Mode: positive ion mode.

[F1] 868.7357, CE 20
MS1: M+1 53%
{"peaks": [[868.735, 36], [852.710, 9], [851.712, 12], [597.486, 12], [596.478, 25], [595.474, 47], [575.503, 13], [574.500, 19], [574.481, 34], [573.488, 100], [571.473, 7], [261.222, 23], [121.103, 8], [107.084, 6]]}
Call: Lipid: TG 52:6 (C55H94O6, [M+NH4]+). Observed at 7.7 min.
Peak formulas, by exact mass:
868.735: precursor
852.710: C54H94NO6+ (loss of CH4)
851.712: C55H95O6+ (loss of NH3)
597.486: C39H65O4+
596.478: C39H64O4+•
595.474: C39H63O4+
575.503: C37H67O4+
574.500: C37H66O4+•
573.488: C37H65O4+
571.473: C37H63O4+
261.222: C18H29O+

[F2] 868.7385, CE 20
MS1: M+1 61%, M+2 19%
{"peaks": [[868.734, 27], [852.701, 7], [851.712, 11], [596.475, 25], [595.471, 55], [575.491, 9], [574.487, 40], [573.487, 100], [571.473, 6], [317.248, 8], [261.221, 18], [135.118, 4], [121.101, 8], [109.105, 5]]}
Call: The ion is C55H98NO6+. Likely class: Glycerolipids. Observed at 7.7 min.
Peak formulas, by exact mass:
868.734: precursor
851.712: C55H95O6+ (loss of NH3)
595.471: C39H63O4+
573.487: C37H65O4+
571.473: C37H63O4+
317.248: C21H33O2+
261.221: C18H29O+

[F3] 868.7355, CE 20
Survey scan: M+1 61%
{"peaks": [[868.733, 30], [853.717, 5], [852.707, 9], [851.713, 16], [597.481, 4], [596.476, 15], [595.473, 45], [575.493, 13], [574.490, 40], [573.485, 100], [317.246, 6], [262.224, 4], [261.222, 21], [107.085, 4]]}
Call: Level 3: TG 52:6 | C55H94O6 | [M+NH4]+. Observed at 7.8 min.
Peak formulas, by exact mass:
868.733: precursor
852.707: C54H94NO6+ (loss of CH4)
851.713: C55H95O6+ (loss of NH3)
595.473: C39H63O4+
261.222: C18H29O+
107.085: C8H11+

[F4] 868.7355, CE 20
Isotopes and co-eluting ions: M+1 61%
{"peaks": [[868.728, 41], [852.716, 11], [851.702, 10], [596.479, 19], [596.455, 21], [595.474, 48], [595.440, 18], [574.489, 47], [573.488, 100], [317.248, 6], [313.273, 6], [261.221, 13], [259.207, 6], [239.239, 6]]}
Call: triacylglycerol; TG 52:6; C55H94O6; [M+NH4]+. Observed at 7.8 min.
Peak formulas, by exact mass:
852.716: C54H94NO6+ (loss of CH4)
595.474: C39H63O4+
573.488: C37H65O4+
317.248: C21H33O2+
313.273: C19H37O3+
261.221: C18H29O+
259.207: C18H27O+
239.239: C16H31O+

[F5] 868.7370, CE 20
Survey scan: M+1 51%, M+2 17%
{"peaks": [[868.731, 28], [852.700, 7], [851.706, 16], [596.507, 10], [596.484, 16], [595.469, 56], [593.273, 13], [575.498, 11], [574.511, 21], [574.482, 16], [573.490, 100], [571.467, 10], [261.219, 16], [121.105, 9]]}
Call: [M+NH4]+ of TG 52:6, C55H94O6 (rule-based lipid annotation). Sum composition; the individual chains are not resolved. Observed at 7.8 min.
Peak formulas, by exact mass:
596.507: C39H66NO3+
596.484: C39H64O4+•
574.511: C41H66O+•
574.482: C36H64NO4+
573.490: C37H65O4+

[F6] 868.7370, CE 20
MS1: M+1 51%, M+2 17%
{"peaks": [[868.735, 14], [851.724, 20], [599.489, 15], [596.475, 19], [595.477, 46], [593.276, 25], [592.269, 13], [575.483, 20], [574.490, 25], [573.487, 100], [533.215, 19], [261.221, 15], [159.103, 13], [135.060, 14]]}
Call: triacylglycerol; TG 52:6; C55H94O6; [M+NH4]+. Only the total of carbons and double bonds is known. Observed at 7.8 min.
Peak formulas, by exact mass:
868.735: precursor
599.489: C38H65NO4+•
595.477: C39H63O4+
573.487: C37H65O4+
261.221: C18H29O+
159.103: C8H15O3+

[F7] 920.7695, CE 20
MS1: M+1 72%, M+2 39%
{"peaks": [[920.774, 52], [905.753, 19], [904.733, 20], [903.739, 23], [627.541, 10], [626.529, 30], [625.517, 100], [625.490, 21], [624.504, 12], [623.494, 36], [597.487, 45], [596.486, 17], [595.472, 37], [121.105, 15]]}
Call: The ion is C59H102NO6+. Likely class: Glycerolipids. Observed at 7.9 min.
Peak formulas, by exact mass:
920.774: precursor
905.753: C58H99NO6+•
626.529: C41H70O4+•
625.517: C41H69O4+
624.504: C40H66NO4+
623.494: C40H65NO4+•
597.487: C39H65O4+
596.486: C39H64O4+•
595.472: C39H63O4+

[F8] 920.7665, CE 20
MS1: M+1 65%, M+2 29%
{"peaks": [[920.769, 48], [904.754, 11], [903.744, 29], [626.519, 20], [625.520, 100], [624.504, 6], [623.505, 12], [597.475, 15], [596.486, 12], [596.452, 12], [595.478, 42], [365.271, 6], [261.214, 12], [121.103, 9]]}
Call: The ion is C59H102NO6+. Likely class: Glycerolipids. Observed at 7.9 min.
Peak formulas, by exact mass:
920.769: precursor
904.754: C59H100O6+•
903.744: C59H99O6+ (loss of NH3)
626.519: C40H68NO4+
625.520: C41H69O4+
624.504: C40H66NO4+
623.505: C41H67O4+
597.475: C38H63NO4+•
596.486: C39H64O4+•
595.478: C39H63O4+
365.271: C22H37O4+

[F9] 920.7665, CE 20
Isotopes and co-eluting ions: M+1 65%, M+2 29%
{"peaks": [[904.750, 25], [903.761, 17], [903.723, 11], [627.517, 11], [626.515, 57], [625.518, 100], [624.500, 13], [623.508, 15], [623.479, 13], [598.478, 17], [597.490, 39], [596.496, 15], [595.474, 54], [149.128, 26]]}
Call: The ion is C59H102NO6+. Likely class: Glycerolipids. Observed at 7.9 min.
Peak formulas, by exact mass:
904.750: C59H100O6+•
626.515: C40H68NO4+
625.518: C41H69O4+
624.500: C40H66NO4+
623.508: C41H67O4+
597.490: C39H65O4+
595.474: C39H63O4+

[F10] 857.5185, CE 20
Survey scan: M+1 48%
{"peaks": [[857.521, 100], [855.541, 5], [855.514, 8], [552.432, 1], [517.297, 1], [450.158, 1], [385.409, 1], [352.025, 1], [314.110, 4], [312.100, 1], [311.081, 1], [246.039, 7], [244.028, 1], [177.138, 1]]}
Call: No annotation. Observed at 8.0 min.

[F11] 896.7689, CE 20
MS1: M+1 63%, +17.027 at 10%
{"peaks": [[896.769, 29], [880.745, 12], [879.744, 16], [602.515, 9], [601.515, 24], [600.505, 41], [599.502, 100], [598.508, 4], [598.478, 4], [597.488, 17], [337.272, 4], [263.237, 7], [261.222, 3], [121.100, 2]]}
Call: Level 3: TG 54:6 | C57H98O6 | [M+NH4]+. Observed at 8.0 min.
Peak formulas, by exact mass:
896.769: precursor
880.745: C56H98NO6+ (loss of CH4)
879.744: C57H99O6+ (loss of NH3)
602.515: C38H68NO4+
599.502: C39H67O4+
597.488: C39H65O4+
263.237: C18H31O+

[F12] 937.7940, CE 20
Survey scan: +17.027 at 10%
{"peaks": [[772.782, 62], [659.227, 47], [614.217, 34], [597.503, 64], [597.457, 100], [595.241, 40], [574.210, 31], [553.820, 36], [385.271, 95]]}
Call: The ion is C59H105N2O6+. This ion alone may not settle the call. Observed at 8.1 min.
Peak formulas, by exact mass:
597.503: C38H65N2O3+
597.457: C38H61O5+
385.271: C20H37N2O5+

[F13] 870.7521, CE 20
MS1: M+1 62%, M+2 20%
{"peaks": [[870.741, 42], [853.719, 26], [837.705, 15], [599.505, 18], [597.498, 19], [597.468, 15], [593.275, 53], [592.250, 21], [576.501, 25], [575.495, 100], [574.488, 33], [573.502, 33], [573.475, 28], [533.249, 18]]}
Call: The ion is C55H100NO6+. Likely class: Glycerolipids. Observed at 8.1 min.
Peak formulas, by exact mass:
599.505: C39H67O4+
575.495: C36H65NO4+•
574.488: C36H64NO4+
573.475: C36H63NO4+•

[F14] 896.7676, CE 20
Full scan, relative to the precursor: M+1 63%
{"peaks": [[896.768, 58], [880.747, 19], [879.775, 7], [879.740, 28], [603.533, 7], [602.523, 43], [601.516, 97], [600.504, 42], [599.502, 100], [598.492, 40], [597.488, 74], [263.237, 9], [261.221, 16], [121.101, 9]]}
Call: The ion is C57H102NO6+. Likely class: Glycerolipids. Observed at 8.1 min.
Peak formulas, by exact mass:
896.768: precursor
880.747: C56H98NO6+ (loss of CH4)
603.533: C39H71O4+
599.502: C39H67O4+
597.488: C39H65O4+
263.237: C18H31O+
261.221: C18H29O+

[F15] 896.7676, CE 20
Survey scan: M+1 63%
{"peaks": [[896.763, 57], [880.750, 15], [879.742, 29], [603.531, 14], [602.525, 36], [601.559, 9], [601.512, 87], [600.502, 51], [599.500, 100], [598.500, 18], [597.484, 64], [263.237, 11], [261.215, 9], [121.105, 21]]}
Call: The ion is best explained as C57H102NO6+. Observed at 8.1 min.
Peak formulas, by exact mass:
896.763: precursor
880.750: C57H100O6+•
879.742: C57H99O6+ (loss of NH3)
602.525: C39H70O4+•
601.559: C40H73O3+
601.512: C38H67NO4+•
600.502: C38H66NO4+
598.500: C39H66O4+•
263.237: C18H31O+

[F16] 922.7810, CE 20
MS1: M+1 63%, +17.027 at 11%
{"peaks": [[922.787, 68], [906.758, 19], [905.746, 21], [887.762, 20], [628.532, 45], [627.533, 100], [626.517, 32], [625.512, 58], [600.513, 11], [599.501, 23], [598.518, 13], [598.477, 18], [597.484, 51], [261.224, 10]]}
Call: The ion is C59H104NO6+. Likely class: Glycerolipids. Observed at 8.1 min.
Peak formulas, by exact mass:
922.787: precursor
906.758: C58H100NO6+ (loss of CH4)
628.532: C40H70NO4+
627.533: C41H71O4+
626.517: C40H68NO4+
625.512: C40H67NO4+•
600.513: C39H68O4+•

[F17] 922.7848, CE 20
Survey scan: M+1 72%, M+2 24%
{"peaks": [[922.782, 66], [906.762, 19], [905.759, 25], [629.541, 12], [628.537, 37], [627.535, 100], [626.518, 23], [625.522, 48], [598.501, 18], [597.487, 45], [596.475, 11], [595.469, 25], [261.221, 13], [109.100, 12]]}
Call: The ion is C59H104NO6+. Likely class: Glycerolipids. Observed at 8.2 min.
Peak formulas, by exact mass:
922.782: precursor
906.762: C58H100NO6+ (loss of CH4)
905.759: C59H101O6+ (loss of NH3)
627.535: C41H71O4+
626.518: C40H68NO4+
625.522: C41H69O4+
598.501: C39H66O4+•
597.487: C39H65O4+
261.221: C18H29O+

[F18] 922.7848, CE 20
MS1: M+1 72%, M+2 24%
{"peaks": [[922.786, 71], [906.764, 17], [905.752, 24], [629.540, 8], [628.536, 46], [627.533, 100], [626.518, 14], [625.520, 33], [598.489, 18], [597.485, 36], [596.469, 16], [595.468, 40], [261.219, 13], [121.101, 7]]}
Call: The ion is C59H104NO6+. Likely class: Glycerolipids. Observed at 8.2 min.
Peak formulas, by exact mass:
922.786: precursor
906.764: C59H102O6+•
627.533: C41H71O4+
626.518: C40H68NO4+
625.520: C41H69O4+
598.489: C38H64NO4+

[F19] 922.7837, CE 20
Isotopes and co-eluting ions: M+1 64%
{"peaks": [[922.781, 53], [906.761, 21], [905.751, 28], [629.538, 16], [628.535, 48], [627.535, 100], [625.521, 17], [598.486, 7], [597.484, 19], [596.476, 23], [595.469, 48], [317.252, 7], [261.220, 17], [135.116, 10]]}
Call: The ion is best explained as C59H104NO6+. Observed at 8.2 min.
Peak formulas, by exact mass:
922.781: precursor
906.761: C58H100NO6+ (loss of CH4)
628.535: C40H70NO4+
627.535: C41H71O4+
625.521: C41H69O4+

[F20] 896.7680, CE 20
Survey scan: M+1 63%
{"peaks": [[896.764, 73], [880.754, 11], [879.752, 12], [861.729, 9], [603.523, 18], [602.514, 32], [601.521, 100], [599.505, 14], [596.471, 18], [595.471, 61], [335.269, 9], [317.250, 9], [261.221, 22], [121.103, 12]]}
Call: Level 4: C57H102NO6+. Observed at 8.2 min.
Peak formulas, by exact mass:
896.764: precursor
880.754: C57H100O6+•
879.752: C57H99O6+ (loss of NH3)
602.514: C38H68NO4+
601.521: C39H69O4+
599.505: C39H67O4+
596.471: C38H62NO4+
595.471: C39H63O4+
317.250: C21H33O2+
261.221: C18H29O+

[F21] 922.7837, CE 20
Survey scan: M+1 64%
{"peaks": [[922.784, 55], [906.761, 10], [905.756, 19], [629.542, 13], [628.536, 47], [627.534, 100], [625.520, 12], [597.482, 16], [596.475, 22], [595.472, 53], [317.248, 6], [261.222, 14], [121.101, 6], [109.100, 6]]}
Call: The ion is C59H104NO6+. Likely class: Glycerolipids. Observed at 8.2 min.
Peak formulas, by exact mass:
922.784: precursor
906.761: C58H100NO6+ (loss of CH4)
905.756: C59H101O6+ (loss of NH3)
627.534: C41H71O4+
625.520: C41H69O4+
595.472: C39H63O4+
317.248: C21H33O2+
261.222: C18H29O+

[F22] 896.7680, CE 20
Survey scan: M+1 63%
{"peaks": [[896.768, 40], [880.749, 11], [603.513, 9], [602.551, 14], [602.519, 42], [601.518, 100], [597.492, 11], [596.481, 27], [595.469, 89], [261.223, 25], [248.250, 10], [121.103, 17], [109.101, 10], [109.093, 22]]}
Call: The ion is C57H102NO6+. Likely class: Glycerolipids. Observed at 8.2 min.
Peak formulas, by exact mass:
896.768: precursor
880.749: C57H100O6+•
602.551: C39H72NO3+
601.518: C39H69O4+
597.492: C39H65O4+
596.481: C39H64O4+•
261.223: C18H29O+
109.101: C8H13+

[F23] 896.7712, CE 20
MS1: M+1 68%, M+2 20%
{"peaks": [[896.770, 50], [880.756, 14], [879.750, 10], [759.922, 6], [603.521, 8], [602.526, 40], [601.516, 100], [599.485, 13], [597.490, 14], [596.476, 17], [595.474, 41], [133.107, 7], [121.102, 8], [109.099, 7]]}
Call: Level 3: TG 54:6 | C57H98O6 | [M+NH4]+. Observed at 8.2 min.
Peak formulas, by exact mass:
896.770: precursor
880.756: C57H100O6+•
879.750: C57H99O6+ (loss of NH3)
602.526: C39H70O4+•
597.490: C39H65O4+
595.474: C39H63O4+

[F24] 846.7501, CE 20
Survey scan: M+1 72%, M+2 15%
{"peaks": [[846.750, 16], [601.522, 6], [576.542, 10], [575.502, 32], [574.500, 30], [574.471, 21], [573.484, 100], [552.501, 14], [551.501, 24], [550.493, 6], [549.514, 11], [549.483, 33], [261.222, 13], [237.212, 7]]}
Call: Lipid: TG 50:3 (C53H96O6, [M+NH4]+). Observed at 8.2 min.
Peak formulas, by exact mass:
846.750: precursor
601.522: C39H69O4+
575.502: C37H67O4+
574.500: C37H66O4+•
552.501: C34H66NO4+
261.222: C18H29O+

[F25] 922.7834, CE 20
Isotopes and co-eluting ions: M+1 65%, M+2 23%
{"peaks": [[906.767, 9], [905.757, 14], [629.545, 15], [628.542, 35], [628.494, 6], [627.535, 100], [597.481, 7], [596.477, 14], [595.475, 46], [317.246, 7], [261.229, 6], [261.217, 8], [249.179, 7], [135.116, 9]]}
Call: Level 3: TG 56:7 | C59H100O6 | [M+NH4]+. Observed at 8.2 min.
Peak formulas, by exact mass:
905.757: C59H101O6+ (loss of NH3)
628.542: C41H72O4+•
628.494: C39H66NO5+
627.535: C41H71O4+
595.475: C39H63O4+

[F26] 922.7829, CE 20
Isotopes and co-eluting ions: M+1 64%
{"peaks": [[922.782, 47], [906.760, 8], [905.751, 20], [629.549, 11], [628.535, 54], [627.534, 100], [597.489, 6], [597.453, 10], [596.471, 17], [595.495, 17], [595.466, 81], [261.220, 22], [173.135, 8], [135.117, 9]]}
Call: The ion is C59H104NO6+. Likely class: Glycerolipids. Observed at 8.3 min.
Peak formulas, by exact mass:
922.782: precursor
906.760: C58H100NO6+ (loss of CH4)
629.549: C41H73O4+
628.535: C40H70NO4+
627.534: C41H71O4+
597.489: C39H65O4+
597.453: C38H61O5+
595.495: C36H67O6+

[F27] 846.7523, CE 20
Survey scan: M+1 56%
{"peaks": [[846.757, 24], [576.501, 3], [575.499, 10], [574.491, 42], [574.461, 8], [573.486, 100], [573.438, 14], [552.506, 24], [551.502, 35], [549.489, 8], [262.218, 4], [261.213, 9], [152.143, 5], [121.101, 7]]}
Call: [M+NH4]+ of TG 50:3, C53H96O6 (rule-based lipid annotation). Observed at 8.3 min.
Peak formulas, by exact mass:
846.757: precursor
551.502: C35H67O4+
549.489: C35H65O4+

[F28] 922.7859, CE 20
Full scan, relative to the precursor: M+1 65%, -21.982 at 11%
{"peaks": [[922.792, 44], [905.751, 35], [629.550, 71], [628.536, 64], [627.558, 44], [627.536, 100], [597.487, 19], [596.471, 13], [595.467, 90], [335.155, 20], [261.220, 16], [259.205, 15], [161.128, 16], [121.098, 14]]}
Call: The ion is C59H104NO6+. Likely class: Glycerolipids. Observed at 8.3 min.
Peak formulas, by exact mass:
922.792: precursor
629.550: C41H73O4+
628.536: C40H70NO4+
627.558: C38H75O6+
627.536: C41H71O4+
597.487: C39H65O4+
259.205: C18H27O+

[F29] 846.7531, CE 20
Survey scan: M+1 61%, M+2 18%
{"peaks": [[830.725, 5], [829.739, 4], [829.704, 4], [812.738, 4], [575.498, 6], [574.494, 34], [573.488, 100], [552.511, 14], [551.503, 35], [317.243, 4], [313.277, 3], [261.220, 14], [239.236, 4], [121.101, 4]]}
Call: [M+NH4]+ of TG 50:3, C53H96O6 (rule-based lipid annotation). Observed at 8.3 min.
Peak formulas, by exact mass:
830.725: C52H96NO6+ (loss of CH4)
573.488: C37H65O4+
551.503: C35H67O4+

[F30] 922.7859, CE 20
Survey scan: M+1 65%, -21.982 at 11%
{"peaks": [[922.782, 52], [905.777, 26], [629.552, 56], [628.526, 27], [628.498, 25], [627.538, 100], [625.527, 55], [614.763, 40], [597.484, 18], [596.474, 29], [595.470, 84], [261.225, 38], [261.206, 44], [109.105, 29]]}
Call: Level 4: C59H104NO6+. Observed at 8.3 min.
Peak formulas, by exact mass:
922.782: precursor
629.552: C41H73O4+
628.498: C39H66NO5+
627.538: C41H71O4+
595.470: C39H63O4+
261.206: C14H29O4+

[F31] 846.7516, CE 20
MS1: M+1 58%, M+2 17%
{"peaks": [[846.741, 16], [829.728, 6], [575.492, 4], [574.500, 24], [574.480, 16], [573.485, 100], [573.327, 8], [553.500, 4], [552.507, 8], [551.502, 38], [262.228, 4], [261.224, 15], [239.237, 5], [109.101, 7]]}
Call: triacylglycerol; TG 50:3; C53H96O6; [M+NH4]+. Observed at 8.3 min.
Peak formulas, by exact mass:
829.728: C53H97O6+ (loss of NH3)
574.500: C37H66O4+•
551.502: C35H67O4+
239.237: C16H31O+
109.101: C8H13+

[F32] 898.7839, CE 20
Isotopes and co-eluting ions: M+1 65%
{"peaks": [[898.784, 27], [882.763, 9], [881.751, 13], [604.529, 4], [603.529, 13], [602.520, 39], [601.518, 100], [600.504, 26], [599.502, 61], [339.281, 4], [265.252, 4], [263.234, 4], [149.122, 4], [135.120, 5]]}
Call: The ion is C57H104NO6+. Likely class: Glycerolipids. Observed at 8.3 min.
Peak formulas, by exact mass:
898.784: precursor
882.763: C56H100NO6+ (loss of CH4)
601.518: C39H69O4+
599.502: C39H67O4+

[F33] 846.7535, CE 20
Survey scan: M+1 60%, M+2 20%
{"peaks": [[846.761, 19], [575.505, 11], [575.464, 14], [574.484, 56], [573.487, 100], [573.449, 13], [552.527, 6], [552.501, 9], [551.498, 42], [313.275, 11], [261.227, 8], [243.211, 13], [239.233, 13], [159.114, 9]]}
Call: The ion is C53H100NO6+. Likely class: Glycerolipids. Observed at 8.3 min.
Peak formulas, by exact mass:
846.761: precursor
575.505: C37H67O4+
574.484: C36H64NO4+
573.487: C37H65O4+
313.275: C19H37O3+
243.211: C18H27+

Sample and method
Listed for the study as a whole: Arabidopsis thaliana, Oryza sativa, Solanum melongena, blank sample
Instrument: Waters XEVO-G2QTOF
Dataset: A lipidome atlas in MS-DIAL 4 (Plants study)
Repository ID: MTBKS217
